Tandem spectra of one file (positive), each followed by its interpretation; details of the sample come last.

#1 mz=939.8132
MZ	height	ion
672.035	5
530.243	10
455.369	9
111.041	8
70.935	11
59.061	100	C2H7N2+
Which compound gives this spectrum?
Composition C59H107N2O6+; not identified further. Another ion of the same compound would help confirm this. (p = 0.95). RT = 10.4 min

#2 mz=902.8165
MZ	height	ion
885.811	18	C57H107NO5+•
789.654	10
606.897	11
604.556	17
604.070	12
603.539	100
602.496	12
601.491	9
409.238	17
264.245	8
128.958	8
95.089	9
68.056	9
45.044	36
Annotation?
Composition C57H108NO6+; not identified further. Class: Glycerolipids. (p = 1.00). RT = 11.2 min

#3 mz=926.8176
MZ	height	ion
909.771	33
653.551	78	C43H73O4+
630.555	10	C41H74O4+•
627.537	91
603.521	11	C38H69NO4+•
601.513	10
577.522	100	C40H67NO+•
527.390	10
339.293	16
315.269	30
217.193	10
177.165	10
161.126	10
95.049	10	C6H7O+
What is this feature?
Composition C59H108NO6+; not identified further. (p = 1.00). RT = 10.7 min

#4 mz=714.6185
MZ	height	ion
369.353	100
327.166	7
287.272	16	C21H35+
233.223	22
229.188	7
149.131	11	C11H17+
135.120	8
133.102	9
123.109	7
111.118	16
109.095	10
95.084	14	C7H11+
83.082	9
81.067	9
Identity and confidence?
[M+NH4]+ of CE 22:6, C49H76O2 (rule-based lipid annotation). RT = 10.0 min

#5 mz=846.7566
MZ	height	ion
601.518	17	C39H69O4+
577.539	12
577.501	15
576.493	10
575.502	100	C37H67O4+
573.480	64
551.493	13
549.485	78	C35H65O4+
547.462	51
392.699	9
280.695	11
261.210	8
237.218	11
81.070	14	C6H9+
Which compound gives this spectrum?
Tentative composition C53H100NO6+. RT = 10.2 min

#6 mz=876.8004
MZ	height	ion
603.534	36	C39H71O4+
579.521	17
578.523	5
577.517	100	C37H69O4+
575.507	8
263.240	5
111.117	10	C8H15+
81.065	4
Identity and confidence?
Lipid: TG 52:2 (C55H102O6, [M+NH4]+). RT = 11.0 min

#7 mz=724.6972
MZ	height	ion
371.264	4
370.346	8	C26H44N+
369.350	100	C27H45+
259.232	6
257.238	7
243.209	5
175.145	6
166.165	5
161.130	19
149.132	9	C11H17+
147.116	7	C11H15+
127.144	5
97.103	15
81.075	4
What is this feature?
Lipid: CE 22:1 (C49H86O2, [M+NH4]+). Double-bond position and branching are not determined. RT = 11.8 min

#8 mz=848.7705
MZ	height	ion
848.779	6
603.524	31
577.516	57	C37H69O4+
575.500	50	C37H67O4+
549.484	100	C35H65O4+
135.122	4
Best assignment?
Lipid: TG 50:2 (C53H98O6, [M+NH4]+). RT = 10.4 min

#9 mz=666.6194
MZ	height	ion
369.350	100	C27H45+
247.238	8
243.208	13
233.224	7
215.177	6
175.151	6
161.135	11
149.132	5	C11H17+
147.121	10
135.116	16	C10H15+
109.099	7
97.101	5	C7H13+
83.083	6
Best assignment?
Lipid: CE 18:2 (C45H76O2, [M+NH4]+). RT = 10.5 min

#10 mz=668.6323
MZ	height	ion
369.352	100	C27H45+
287.282	24
273.248	8
233.223	5
221.215	7
203.181	7
179.177	12
147.113	12
135.115	7
111.115	17
95.092	8
75.963	4
57.069	15	C4H9+
45.048	8
Identity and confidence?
Lipid: CE 18:1 (C45H78O2, [M+NH4]+). RT = 10.9 min

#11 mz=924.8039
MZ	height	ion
924.804	33	C59H106NO6+ precursor
907.772	47	C59H103O6+
651.535	69	C43H71O4+
627.532	55	C41H71O4+
625.529	16
577.515	10
575.504	100
371.291	12
315.272	23
297.252	15
259.165	13
109.100	13	C8H13+
107.081	12
81.069	13	C6H9+
What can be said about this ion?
Composition C59H106NO6+; not identified further. (p = 0.98). RT = 10.3 min

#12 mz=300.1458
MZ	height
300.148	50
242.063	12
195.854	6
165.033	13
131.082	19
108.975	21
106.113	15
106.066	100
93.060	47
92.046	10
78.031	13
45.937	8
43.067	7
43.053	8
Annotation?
Unassigned. RT = 11.8 min

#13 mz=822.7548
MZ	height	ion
578.539	6
577.683	4
577.511	51
551.504	35	C35H67O4+
550.495	4
549.693	4
549.484	100
523.583	10
523.473	38
313.272	5	C19H37O3+
239.227	6
69.067	11
57.064	7
Identity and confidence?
triacylglycerol; TG 48:1; C51H96O6; [M+NH4]+. Sum composition; the individual chains are not resolved. RT = 10.5 min

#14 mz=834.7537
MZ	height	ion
603.746	10
603.551	12
589.535	10
589.480	9
575.499	100	C37H67O4+
563.520	13
561.499	43
549.487	10	C35H65O4+
537.475	48
535.558	15
535.469	68	C34H63O4+
119.102	16
119.080	18
83.082	12
Identity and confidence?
Composition C52H100NO6+; not identified further. (p = 0.94). RT = 10.3 min

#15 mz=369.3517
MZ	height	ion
147.117	77	C11H15+
135.115	64
133.101	67	C10H13+
121.100	34	C9H13+
119.085	62	C9H11+
109.102	100	C8H13+
107.086	62	C8H11+
105.071	35
95.085	35	C7H11+
93.070	32	C7H9+
81.068	98
79.057	59
69.069	64	C5H9+
55.054	35	C4H7+
Identity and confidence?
Composition C27H45+; not identified further. (p = 1.00). RT = 12.3 min.
Chance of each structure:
0.18 Cholestan-3-One, CC(C)CCCC(C)C1CCC2C3CCC4CC(=O)CCC4(C)C3CCC12C as [M+H-H2O]+
0.07 5-beta-cholestan-3-beta,6-beta-diol, CC(C)CCCC(C)C1CCC2C3CC(O)C4CC(O)CCC4(C)C3CCC12C as [M+H-2H2O]+
0.06 5beta-cholestane-3alpha,7alpha-diol, CC(C)CCCC(C)C1CCC2C3C(O)CC4CC(O)CCC4(C)C3CCC12C as [M+H-2H2O]+
0.06 5alpha-Hydroxycholesterol, CC(C)CCCC(C)C1CCC2C3CCC4(O)CC(O)CCC4(C)C3CCC12C as [M+H-2H2O]+
0.05 CC(C)CCCC(C)C1CCC2C3CCC4CC(O)CC(O)C4(C)C3CCC12C as [M+H-2H2O]+
0.58 none of these

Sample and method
Source: Rattus norvegicus
This injection: treatment: resistant starch (high-amylose starch); method: lipidomics CSH MS/MS positive; material: plasma; group: pooled sample per diet group
Project: Metabolomics Workbench ST000343 - GNPS - Modification of metabolites by gut microbiota in response to diet
MassIVE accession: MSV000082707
